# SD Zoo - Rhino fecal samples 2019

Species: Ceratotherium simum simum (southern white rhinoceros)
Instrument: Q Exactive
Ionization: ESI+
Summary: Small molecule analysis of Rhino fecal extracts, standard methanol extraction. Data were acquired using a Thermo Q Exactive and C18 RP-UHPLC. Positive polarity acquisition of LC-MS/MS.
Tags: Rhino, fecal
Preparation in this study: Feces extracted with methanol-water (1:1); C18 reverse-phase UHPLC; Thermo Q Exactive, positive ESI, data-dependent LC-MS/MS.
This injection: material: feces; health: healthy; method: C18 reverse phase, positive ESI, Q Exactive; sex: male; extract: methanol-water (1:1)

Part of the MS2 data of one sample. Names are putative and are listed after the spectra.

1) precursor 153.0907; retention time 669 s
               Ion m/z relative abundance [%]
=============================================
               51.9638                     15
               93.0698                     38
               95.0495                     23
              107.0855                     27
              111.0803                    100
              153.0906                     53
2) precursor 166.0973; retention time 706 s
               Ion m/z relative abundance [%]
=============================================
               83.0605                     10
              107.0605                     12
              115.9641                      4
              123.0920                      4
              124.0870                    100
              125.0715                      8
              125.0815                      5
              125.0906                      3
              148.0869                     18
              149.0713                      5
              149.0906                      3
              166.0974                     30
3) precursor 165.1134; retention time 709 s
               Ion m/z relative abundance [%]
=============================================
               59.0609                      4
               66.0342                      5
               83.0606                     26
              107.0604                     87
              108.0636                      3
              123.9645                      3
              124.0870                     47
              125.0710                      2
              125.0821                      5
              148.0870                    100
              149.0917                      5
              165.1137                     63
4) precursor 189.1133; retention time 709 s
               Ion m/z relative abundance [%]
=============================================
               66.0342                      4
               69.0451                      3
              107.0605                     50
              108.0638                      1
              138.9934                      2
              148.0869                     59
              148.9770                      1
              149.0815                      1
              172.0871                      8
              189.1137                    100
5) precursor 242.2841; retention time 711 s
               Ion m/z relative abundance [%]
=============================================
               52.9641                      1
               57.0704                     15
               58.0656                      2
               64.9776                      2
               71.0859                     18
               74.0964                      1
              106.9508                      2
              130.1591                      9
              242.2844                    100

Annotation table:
1 (153.0907): Composition C9H13O2+; not identified further.
Peak formulas, by exact mass: m/z 153.0906 precursor; m/z 111.0803 C7H11O+ loss of C2H2O; m/z 107.0855 C8H11+ loss of CH2O2; m/z 95.0495 C6H7O+ loss of C3H6O; m/z 93.0698 C7H9+ loss of C2H4O2
Structure candidates for C9H12O2 [M+H]+, most likely first: 8-oxonona-2,6-dienal, CC(=O)C=CCCC=CC=O: 0.04; nona-5,7-diene-2,4-dione, CC=CC=CC(=O)CC(C)=O: 0.04; 2-Propenyl 2,4-hexadienoate, C=CCOC(=O)C=CC=CC: 0.03; not listed: 0.89
2 (166.0973): Ion C8H12N3O+, likely [M+H]+ of C8H11N3O; structure open.
Peak formulas, by exact mass: m/z 166.0974 precursor; m/z 149.0713 C8H9N2O+ loss of NH3; m/z 148.0869 C8H10N3+ loss of H2O; m/z 125.0715 C6H9N2O+ loss of C2H3N; m/z 124.0870 C6H10N3+ loss of C2H2O; m/z 107.0605 C6H7N2+ loss of C2H5NO; m/z 83.0605 C4H7N2+ loss of C4H5NO
3 (165.1134): Composition C8H13N4+; not identified further.
Peak formulas, by exact mass: m/z 165.1137 precursor; m/z 148.0870 C8H10N3+ loss of NH3; m/z 125.0821 C5H9N4+ loss of C3H4; m/z 124.0870 C6H10N3+ loss of C2H3N; m/z 107.0604 C6H7N2+ loss of C2H6N2; m/z 83.0606 C4H7N2+ loss of C4H6N2; m/z 66.0342 C4H4N+ loss of C4H9N3; m/z 59.0609 C2H7N2+ loss of C6H6N2
4 (189.1133): Composition C10H13N4+; not identified further. Estimated probability 0.99.
Peak formulas, by exact mass: m/z 189.1137 precursor; m/z 172.0871 C10H10N3+ loss of NH3; m/z 148.0869 C8H10N3+ loss of C2H3N; m/z 107.0605 C6H7N2+ loss of C4H6N2; m/z 69.0451 C3H5N2+ loss of C7H8N2; m/z 66.0342 C4H4N+ loss of C6H9N3
5 (242.2841): Composition C16H36N+; not identified further. Estimated probability 1.00.
Peak formulas, by exact mass: m/z 242.2844 precursor; m/z 130.1591 C8H20N+ loss of C8H16; m/z 74.0964 C4H12N+ loss of C12H24; m/z 71.0859 C5H11+ loss of C11H25N; m/z 58.0656 C3H8N+ loss of C13H28; m/z 57.0704 C4H9+ loss of C12H27N
